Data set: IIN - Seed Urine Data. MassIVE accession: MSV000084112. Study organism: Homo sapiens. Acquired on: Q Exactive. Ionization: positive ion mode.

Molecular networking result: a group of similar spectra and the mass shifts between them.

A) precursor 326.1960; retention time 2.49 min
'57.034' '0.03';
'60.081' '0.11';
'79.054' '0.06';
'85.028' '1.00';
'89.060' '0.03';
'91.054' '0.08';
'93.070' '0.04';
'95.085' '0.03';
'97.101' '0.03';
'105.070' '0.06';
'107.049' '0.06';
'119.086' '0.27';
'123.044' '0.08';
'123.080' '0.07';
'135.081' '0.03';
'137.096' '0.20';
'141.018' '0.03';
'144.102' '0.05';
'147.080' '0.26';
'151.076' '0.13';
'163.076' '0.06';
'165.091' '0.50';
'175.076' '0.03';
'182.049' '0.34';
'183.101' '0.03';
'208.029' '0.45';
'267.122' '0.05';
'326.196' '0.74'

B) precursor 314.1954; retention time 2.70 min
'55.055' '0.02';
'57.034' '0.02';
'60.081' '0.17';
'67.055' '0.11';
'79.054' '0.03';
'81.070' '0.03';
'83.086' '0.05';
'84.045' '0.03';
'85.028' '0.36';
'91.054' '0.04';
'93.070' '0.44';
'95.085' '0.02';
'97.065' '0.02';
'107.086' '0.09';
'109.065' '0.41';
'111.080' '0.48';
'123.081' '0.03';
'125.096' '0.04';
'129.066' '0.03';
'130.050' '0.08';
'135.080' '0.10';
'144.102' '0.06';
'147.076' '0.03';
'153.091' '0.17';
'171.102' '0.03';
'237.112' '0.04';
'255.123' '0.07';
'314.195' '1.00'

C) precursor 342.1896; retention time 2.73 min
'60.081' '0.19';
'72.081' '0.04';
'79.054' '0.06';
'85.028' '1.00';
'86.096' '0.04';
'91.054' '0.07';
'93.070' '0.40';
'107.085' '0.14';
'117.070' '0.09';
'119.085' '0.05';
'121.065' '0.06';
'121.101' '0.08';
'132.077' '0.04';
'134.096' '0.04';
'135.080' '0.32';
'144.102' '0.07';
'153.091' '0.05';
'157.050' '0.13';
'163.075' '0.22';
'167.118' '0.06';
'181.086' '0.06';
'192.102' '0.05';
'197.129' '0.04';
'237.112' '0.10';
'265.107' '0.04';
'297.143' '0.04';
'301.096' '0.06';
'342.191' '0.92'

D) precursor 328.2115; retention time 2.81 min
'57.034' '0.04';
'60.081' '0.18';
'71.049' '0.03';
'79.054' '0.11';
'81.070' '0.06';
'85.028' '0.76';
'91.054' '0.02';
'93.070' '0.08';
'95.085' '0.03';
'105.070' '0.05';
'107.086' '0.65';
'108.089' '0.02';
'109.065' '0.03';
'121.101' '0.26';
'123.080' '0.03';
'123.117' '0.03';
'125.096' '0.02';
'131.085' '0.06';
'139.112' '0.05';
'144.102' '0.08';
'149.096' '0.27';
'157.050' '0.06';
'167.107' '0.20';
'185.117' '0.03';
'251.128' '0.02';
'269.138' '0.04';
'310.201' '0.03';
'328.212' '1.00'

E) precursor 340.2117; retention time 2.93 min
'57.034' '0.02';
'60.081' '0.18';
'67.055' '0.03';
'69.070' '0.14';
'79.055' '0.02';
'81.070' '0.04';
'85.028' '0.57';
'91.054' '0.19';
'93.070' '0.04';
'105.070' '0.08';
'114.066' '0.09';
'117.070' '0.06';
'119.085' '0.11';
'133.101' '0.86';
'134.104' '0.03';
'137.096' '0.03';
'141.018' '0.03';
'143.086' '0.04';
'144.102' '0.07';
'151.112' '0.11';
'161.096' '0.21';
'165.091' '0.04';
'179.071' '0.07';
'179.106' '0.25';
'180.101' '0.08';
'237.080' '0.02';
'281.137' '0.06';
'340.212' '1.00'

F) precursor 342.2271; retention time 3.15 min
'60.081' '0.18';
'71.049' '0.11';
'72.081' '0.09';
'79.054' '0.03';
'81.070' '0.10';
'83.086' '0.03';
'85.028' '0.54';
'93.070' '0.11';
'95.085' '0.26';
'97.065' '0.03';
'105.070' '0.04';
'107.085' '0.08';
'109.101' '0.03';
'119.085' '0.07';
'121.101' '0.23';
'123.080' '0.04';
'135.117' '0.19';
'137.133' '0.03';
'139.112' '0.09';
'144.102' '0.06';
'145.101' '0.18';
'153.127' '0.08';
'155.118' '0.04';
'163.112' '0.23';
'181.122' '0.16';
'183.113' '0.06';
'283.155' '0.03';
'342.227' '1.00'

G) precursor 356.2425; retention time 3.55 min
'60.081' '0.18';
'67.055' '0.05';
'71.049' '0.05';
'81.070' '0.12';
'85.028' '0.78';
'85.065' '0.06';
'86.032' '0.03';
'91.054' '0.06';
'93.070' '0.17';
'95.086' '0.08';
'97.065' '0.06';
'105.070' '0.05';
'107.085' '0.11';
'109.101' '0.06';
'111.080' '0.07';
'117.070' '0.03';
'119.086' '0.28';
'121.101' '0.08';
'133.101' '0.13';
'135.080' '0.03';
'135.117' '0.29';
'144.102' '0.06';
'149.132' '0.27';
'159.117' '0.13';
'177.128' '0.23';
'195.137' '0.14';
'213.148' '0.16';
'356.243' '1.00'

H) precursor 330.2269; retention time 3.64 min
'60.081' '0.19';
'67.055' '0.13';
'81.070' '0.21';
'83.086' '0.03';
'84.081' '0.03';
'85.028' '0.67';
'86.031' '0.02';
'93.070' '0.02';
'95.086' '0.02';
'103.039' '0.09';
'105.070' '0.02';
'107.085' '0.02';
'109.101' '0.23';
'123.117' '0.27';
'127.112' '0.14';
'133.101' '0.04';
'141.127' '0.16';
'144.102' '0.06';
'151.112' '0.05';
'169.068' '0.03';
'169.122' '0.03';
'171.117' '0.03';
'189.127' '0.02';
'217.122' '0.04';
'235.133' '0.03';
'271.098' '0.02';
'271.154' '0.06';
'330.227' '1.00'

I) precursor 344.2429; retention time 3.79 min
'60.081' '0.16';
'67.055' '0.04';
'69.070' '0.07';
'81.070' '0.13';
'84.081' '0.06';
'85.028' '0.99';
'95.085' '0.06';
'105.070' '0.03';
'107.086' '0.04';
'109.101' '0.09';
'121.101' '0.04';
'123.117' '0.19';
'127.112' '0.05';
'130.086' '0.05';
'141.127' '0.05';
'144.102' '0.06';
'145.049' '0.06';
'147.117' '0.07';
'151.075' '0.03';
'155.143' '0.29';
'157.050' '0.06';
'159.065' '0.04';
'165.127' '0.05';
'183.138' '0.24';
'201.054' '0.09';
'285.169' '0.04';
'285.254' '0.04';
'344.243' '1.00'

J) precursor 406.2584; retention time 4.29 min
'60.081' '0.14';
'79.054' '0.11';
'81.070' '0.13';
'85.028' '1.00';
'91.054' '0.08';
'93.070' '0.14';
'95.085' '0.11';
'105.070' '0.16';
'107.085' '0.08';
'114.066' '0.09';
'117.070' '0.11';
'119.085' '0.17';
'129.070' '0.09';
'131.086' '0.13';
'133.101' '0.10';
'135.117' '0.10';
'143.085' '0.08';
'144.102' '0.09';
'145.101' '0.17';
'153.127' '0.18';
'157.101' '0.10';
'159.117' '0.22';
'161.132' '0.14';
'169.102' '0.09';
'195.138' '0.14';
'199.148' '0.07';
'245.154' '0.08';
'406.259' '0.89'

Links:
I - H: 14.016 (+CH2)
H - D: 2.015 (+H2)
F - D: 14.016 (+CH2)
G - D: 28.031 (+C2H4)
E - D: 12.000 (+C)
D - B: 14.016 (+CH2)
C - D: 13.978 (+O -H2)
D - A: 2.016 (+H2)
J - G: 50.016 (+C4H2)

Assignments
I: Peaks explained: 155.143 C10H19O+, 85.028 C4H5O2+. Fragments are those of a acylcarnitine. Mass fits CAR 11:1;O, C18H33NO5, as [M+H]+.
H: Fragments are those of a acylcarnitine. Mass fits CAR 10:1;O, C17H31NO5, as [M+H]+.
D: Fragments are those of a acylcarnitine. Mass fits CAR 10:2;O, C17H29NO5, as [M+H]+.
F: Main product ions: 163.112 C11H15O+, 135.117 C10H15+, 121.101 C9H13+, 95.085 C7H11+, 85.028 C4H5O2+, 60.081 C3H10N+. [M+H]+ of CAR 11:2;O, C18H31NO5 (rule-based lipid annotation).
G: acylcarnitine; CAR 12:2;O; C19H33NO5; [M+H]+.
E: Fragments are those of a acylcarnitine. Mass fits CAR 11:3;O, C18H29NO5, as [M+H]+.
B: [M+H]+ of CAR 9:2;O, C16H27NO5 (rule-based lipid annotation). Only the carbons, unsaturation and extra oxygens of the chain are known.
C: Level 3: CAR 10:3;O2 | C17H27NO6 | [M+H]+.
A: Fragments: 165.091 C10H13O2+, 85.028 C4H5O2+. Fragments are those of a acylcarnitine. Mass fits CAR 10:3;O, C17H27NO5, as [M+H]+.
J: Ion formula C23H36NO5+; adduct and structure open.
